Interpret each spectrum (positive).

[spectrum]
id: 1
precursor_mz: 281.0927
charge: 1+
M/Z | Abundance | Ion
121.065 | 2 | C8H9O+
123.081 | 1 | 
134.060 | 19 | C8H8NO+
148.040 | 3 | C8H6NO2+
235.087 | 2 | C15H11N2O+ (CH2O2 lost)
237.103 | 7 | C15H13N2O+ (CO2 lost)
263.082 | 24 | C16H11N2O2+ (H2O lost)
264.086 | 2 | 
265.097 | 1 | 
281.093 | 100 | C16H13N2O3+ (precursor)
Result: Ion C16H13N2O3+, likely [M+H]+ of C16H12N2O3; structure open. Confidence 0.99. Observed at 250 s.

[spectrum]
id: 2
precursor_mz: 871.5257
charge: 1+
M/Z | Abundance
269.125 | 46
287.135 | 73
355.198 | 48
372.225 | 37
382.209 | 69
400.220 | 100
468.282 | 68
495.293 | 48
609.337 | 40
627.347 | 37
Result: No confident match or formula. Observed at 254 s.

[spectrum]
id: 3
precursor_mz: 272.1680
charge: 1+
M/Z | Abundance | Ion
108.048 | 33 | C3H10NOS+
123.117 | 13 | C9H15+
137.133 | 7 | C10H17+
208.170 | 100 | C13H22NO+ (CH4OS lost)
209.173 | 7 | 
254.158 | 16 | C14H24NOS+ (H2O lost)
272.168 | 51 | C14H26NO2S+ (precursor)
Result: Ion formula probably C14H26NO2S+. Confidence 0.85. Observed at 260 s.

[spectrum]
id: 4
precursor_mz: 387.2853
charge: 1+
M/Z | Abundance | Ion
100.076 | 15 | C5H10NO+
109.101 | 5 | C8H13+
123.117 | 7 | C9H15+
145.097 | 100 | C6H13N2O2+
171.077 | 21 | C7H11N2O3+
215.139 | 9 | C10H19N2O3+
351.265 | 36 | C20H35N2O3+ (2 H2O lost)
352.268 | 5 | 
369.275 | 17 | C20H37N2O4+ (H2O lost)
387.286 | 6 | C20H39N2O5+ (precursor)
Result: Ion C20H39N2O5+, likely [M+H]+ of C20H38N2O5; structure open. Likely class: Carboxylic acids and derivatives. Confidence 0.95. Observed at 261 s.

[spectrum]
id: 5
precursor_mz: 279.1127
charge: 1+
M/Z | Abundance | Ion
134.060 | 35 | C8H8NO+
146.060 | 100 | C9H8NO+
147.063 | 4 | 
279.113 | 14 | C17H15N2O2+ (precursor)
Result: Ion C17H15N2O2+, likely [M+H]+ of C17H14N2O2; structure open. Confidence 0.96. Observed at 263 s.
Chance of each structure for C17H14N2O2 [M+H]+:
  3-[(5-hydroxy-1H-indol-3-yl)methyl]-1H-indol-5-ol, Oc1ccc2[nH]cc(Cc3c[nH]c4ccc(O)cc34)c2c1: 12%
  O=C1Nc2ccccc2C1CC1C(=O)Nc2ccccc21 (in silico): 3%
  something else: 85%

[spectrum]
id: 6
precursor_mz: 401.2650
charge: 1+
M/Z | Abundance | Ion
100.076 | 21 | C5H10NO+
127.087 | 7 | C6H11N2O+
145.097 | 100 | C6H13N2O2+
171.077 | 17 | C7H11N2O3+
175.148 | 7 | C13H19+
193.159 | 9 | C13H21O+
215.139 | 6 | C10H19N2O3+
337.249 | 5 | C19H33N2O3+ (CH2O2 + H2O lost)
365.244 | 17 | C20H33N2O4+ (2 H2O lost)
383.255 | 19 | C20H35N2O5+ (H2O lost)
Result: Ion formula probably C20H37N2O6+. Confidence 0.90. Observed at 265 s.

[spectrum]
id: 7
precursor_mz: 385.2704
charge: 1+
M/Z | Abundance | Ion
100.076 | 19 | C5H10NO+
121.101 | 4 | C9H13+
145.097 | 100 | C6H13N2O2+
171.077 | 25 | C7H11N2O3+
177.164 | 21 | C13H21+
215.139 | 7 | C10H19N2O3+
223.170 | 10 | C14H23O2+
367.260 | 43 | C20H35N2O4+ (H2O lost)
368.263 | 5 | 
385.270 | 5 | C20H37N2O5+ (precursor)
Result: Composition C20H37N2O5+; not identified further. Confidence 0.90. Observed at 268 s.

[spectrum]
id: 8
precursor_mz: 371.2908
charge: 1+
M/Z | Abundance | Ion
129.102 | 100 | C6H13N2O+
130.106 | 3 | 
155.082 | 25 | C7H11N2O2+
181.134 | 5 | C10H17N2O+
199.144 | 11 | C10H19N2O2+
213.102 | 7 | 
335.270 | 32 | C20H35N2O2+ (2 H2O lost)
336.273 | 4 | 
353.280 | 19 | C20H37N2O3+ (H2O lost)
371.291 | 8 | C20H39N2O4+ (precursor)
Result: Ion formula probably C20H39N2O4+. Confidence 0.88. Observed at 273 s.

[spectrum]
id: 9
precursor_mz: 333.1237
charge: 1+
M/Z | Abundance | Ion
130.065 | 21 | C9H8N+
154.065 | 20 | C11H8N+
155.073 | 37 | C11H9N+•
172.076 | 7 | C11H10NO+
187.087 | 28 | C11H11N2O+
259.087 | 22 | C17H11N2O+ (C3H6O2 lost)
259.123 | 31 | C18H15N2+ (C2H2O3 lost)
269.108 | 7 | C19H13N2+ (CH2O2 + H2O lost)
287.118 | 100 | C19H15N2O+ (CH2O2 lost)
288.122 | 11 | 
Result: Ion C20H17N2O3+, likely [M+H]+ of C20H16N2O3; structure open. Confidence 0.82. Observed at 274 s.
Chance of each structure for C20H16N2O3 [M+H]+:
  Camptothecin-OH, CCC1C(=O)OCc2c1cc1n(c2=O)Cc2cc3ccccc3nc2-1: 14%
  something else: 86%

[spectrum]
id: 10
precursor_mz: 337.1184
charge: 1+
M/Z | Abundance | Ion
158.060 | 42 | C10H8NO+
170.060 | 20 | C11H8NO+
186.055 | 69 | C11H8NO2+
237.103 | 23 | C15H13N2O+
273.103 | 15 | C18H13N2O+ (CH2O2 + H2O lost)
275.118 | 13 | C18H15N2O+ (CH2O3 lost)
291.113 | 20 | C18H15N2O2+ (CH2O2 lost)
301.098 | 52 | C19H13N2O2+ (2 H2O lost)
319.108 | 100 | C19H15N2O3+ (H2O lost)
320.111 | 12 | 
Result: Ion C19H17N2O4+, likely [M+H]+ of C19H16N2O4; structure open. Confidence 0.94. Observed at 279 s.

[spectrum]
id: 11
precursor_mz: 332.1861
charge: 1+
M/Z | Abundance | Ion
146.060 | 23 | C9H8NO+
151.112 | 16 | C10H15O+
158.060 | 33 | C10H8NO+
172.076 | 15 | C11H10NO+
198.092 | 17 | C13H12NO+
216.102 | 53 | C13H14NO2+
266.154 | 11 | C18H20NO+ (CH6O3 lost)
278.154 | 25 | C19H20NO+ (3 H2O lost)
296.165 | 100 | C19H22NO2+ (2 H2O lost)
297.168 | 12 | 
Result: Composition C19H26NO4+; not identified further. Confidence 0.98. Observed at 281 s.

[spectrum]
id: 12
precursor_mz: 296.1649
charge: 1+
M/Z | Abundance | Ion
146.060 | 6 | C9H8NO+
149.096 | 8 | C10H13O+
158.060 | 39 | C10H8NO+
164.071 | 5 | C9H10NO2+
172.076 | 19 | C11H10NO+
198.092 | 15 | C13H12NO+ (C6H10O lost)
200.071 | 6 | C12H10NO2+ (C7H12 lost)
268.170 | 5 | C18H22NO+ (CO lost)
278.154 | 25 | C19H20NO+ (H2O lost)
296.165 | 100 | C19H22NO2+ (precursor)
Result: Composition C19H22NO2+; not identified further. Confidence 0.96. Possibly an in-source product of scan 11. Observed at 281 s.

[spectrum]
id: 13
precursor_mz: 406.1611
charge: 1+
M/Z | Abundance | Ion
100.076 | 100 | C5H10NO+
142.087 | 30 | C7H12NO2+
173.071 | 14 | C10H9N2O+
174.075 | 3 | 
201.066 | 6 | C11H9N2O2+
219.077 | 35 | C11H11N2O3+
220.061 | 44 | C11H10NO4+
346.140 | 30 | C17H20N3O5+ (C2H4O2 lost)
364.151 | 15 | C17H22N3O6+ (C2H2O lost)
406.162 | 6 | C19H24N3O7+ (precursor)
Result: Ion C19H24N3O7+, likely [M+H]+ of C19H23N3O7; structure open. Likely class: Carboxylic acids and derivatives. Confidence 0.96. Observed at 281 s.
Chance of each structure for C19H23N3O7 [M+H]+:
  CC(=O)N(O)CCCCC(NC(=O)c1nc(-c2ccccc2O)oc1C)C(=O)O (in silico): 15%
  COC(=O)C(CCCCN(O)C=O)NC(=O)c1nc(-c2ccccc2O)oc1C: 7%
  COc1cc(C(=O)NC(CCCCN(O)C(C)=O)C(=O)O)nc2c(O)cccc12 (in silico): 4%
  something else: 74%

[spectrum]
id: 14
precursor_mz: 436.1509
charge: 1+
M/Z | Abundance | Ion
185.071 | 3 | 
211.087 | 3 | 
257.092 | 26 | C14H13N2O3+
277.098 | 12 | C17H13N2O2+
289.098 | 20 | C18H13N2O2+
344.140 | 31 | C21H18N3O2+ (C2H4O4 lost)
345.143 | 5 | 
390.146 | 100 | C22H20N3O4+ (CH2O2 lost)
391.149 | 13 | 
436.151 | 7 | C23H22N3O6+ (precursor)
Result: Ion C23H22N3O6+, likely [M+H]+ of C23H21N3O6; structure open. Confidence 0.99. Observed at 283 s.

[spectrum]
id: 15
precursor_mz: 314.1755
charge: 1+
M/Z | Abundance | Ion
146.060 | 22 | C9H8NO+
149.096 | 14 | C10H13O+
151.112 | 20 | C10H15O+
158.060 | 38 | C10H8NO+
172.076 | 17 | C11H10NO+
198.092 | 18 | C13H12NO+
216.102 | 52 | C13H14NO2+ (C6H10O lost)
266.154 | 12 | C18H20NO+ (CH4O2 lost)
278.154 | 23 | C19H20NO+ (2 H2O lost)
296.165 | 100 | C19H22NO2+ (H2O lost)
Result: Composition C19H24NO3+; not identified further. Confidence 0.99. Observed at 283 s.

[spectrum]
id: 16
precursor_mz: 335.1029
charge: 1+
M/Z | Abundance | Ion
101.060 | 18 | 
113.060 | 26 | 
115.076 | 15 | 
123.081 | 14 | 
188.082 | 16 | 
271.087 | 13 | C18H11N2O+ (CH2O2 + H2O lost)
273.103 | 55 | C18H13N2O+ (CH2O3 lost)
275.082 | 68 | C17H11N2O2+ (C2H4O2 lost)
289.098 | 46 | C18H13N2O2+ (CH2O2 lost)
317.093 | 100 | C19H13N2O3+ (H2O lost)
Result: Composition C19H15N2O4+; not identified further. Confidence 0.98. Observed at 285 s.

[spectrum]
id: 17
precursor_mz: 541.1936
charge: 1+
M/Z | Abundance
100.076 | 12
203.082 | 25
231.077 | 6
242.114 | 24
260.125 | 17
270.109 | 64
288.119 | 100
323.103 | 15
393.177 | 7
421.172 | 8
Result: Unknown. Observed at 289 s.

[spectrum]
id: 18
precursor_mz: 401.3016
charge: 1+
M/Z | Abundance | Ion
100.076 | 18 | C5H10NO+
109.101 | 5 | C8H13+
137.133 | 4 | 
145.097 | 100 | C6H13N2O2+
171.077 | 19 | C7H11N2O3+
215.139 | 8 | C10H19N2O3+
365.280 | 34 | C21H37N2O3+ (2 H2O lost)
366.284 | 5 | 
383.291 | 15 | C21H39N2O4+ (H2O lost)
401.301 | 4 | C21H41N2O5+ (precursor)
Result: C21H41N2O5+ fits the precursor and fragments; [M+H]+ of C21H40N2O5. Structure not assigned. Observed at 290 s.

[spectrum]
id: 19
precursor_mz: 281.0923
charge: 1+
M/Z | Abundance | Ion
104.050 | 1 | 
121.065 | 7 | C8H9O+
134.060 | 19 | C8H8NO+
148.040 | 3 | C8H6NO2+
235.087 | 1 | C15H11N2O+ (CH2O2 lost)
236.095 | 1 | 
237.103 | 7 | C15H13N2O+ (CO2 lost)
263.082 | 24 | C16H11N2O2+ (H2O lost)
264.086 | 2 | 
281.093 | 100 | C16H13N2O3+ (precursor)
Result: Ion C16H13N2O3+, likely [M+H]+ of C16H12N2O3; structure open. Confidence 0.99. Observed at 291 s.

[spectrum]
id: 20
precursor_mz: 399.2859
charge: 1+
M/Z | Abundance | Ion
100.076 | 18 | C5H10NO+
109.101 | 11 | C8H13+
135.117 | 11 | C10H15+
145.097 | 100 | C6H13N2O2+
171.077 | 27 | C7H11N2O3+
191.180 | 12 | C14H23+
215.139 | 8 | C10H19N2O3+
237.185 | 7 | C15H25O2+
381.275 | 45 | C21H37N2O4+ (H2O lost)
382.278 | 6 | 
Result: Ion C21H39N2O5+, likely [M+H]+ of C21H38N2O5; structure open. Confidence 0.77. Observed at 298 s.

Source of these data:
Organism or sample type: Streptomyces sp.
Mass spectrometer: Q Exactive
Study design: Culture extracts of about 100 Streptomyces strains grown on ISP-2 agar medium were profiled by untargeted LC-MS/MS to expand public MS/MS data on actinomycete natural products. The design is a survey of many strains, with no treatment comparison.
Material: culture extract
Medium: ISP-2 agar
Extract: methanol
Method: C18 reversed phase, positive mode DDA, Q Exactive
Time: 14 days
Data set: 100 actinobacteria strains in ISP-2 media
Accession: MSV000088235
